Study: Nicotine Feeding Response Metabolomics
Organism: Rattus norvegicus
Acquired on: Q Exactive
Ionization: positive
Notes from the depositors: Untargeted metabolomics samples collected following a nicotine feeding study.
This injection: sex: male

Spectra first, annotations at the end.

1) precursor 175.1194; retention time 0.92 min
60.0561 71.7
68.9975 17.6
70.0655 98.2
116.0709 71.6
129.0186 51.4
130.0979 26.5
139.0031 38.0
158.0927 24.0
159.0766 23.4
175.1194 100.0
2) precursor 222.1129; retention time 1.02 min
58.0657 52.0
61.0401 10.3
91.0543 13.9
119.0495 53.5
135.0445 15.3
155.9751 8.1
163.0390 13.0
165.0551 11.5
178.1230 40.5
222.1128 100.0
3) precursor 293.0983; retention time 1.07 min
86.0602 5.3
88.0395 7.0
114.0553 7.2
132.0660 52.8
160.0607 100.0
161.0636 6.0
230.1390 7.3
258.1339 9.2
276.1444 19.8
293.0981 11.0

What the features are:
1 (175.1194): C6H14N4O2, [M+H]+: Arginine or an isomer (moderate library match). N=C(N)NCCCC(N)C(=O)O.
Fragment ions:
- 175.1194 = C6H15N4O2+ (precursor)
- 158.0927 = C6H12N3O2+
- 130.0979 = C5H12N3O+
- 116.0709 = C5H10NO2+
- 70.0655 = C4H8N+
2 (222.1129): Ion formula C12H16NO3+; adduct and structure open.
Fragment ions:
- 222.1128 = C12H16NO3+ (precursor)
- 178.1230 = C11H16NO+
- 165.0551 = C9H9O3+
- 163.0390 = C9H7O3+
- 135.0445 = C8H7O2+
- 119.0495 = C8H7O+
- 91.0543 = C7H7+
- 58.0657 = C3H8N+
3 (293.0983): EDTA, C10H16N2O8, [M+H]+, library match (level 2). SMILES O=C(O)CN(CCN(CC(=O)O)CC(=O)O)CC(=O)O.
Fragment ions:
- 293.0981 = C10H17N2O8+ (precursor)
- 160.0607 = C6H10NO4+ (piece *CCN(CC(=O)O)CC(=O)O)
- 132.0660 = C5H10NO3+
- 114.0553 = C5H8NO2+
- 88.0395 = C3H6NO2+
- 86.0602 = C4H8NO+
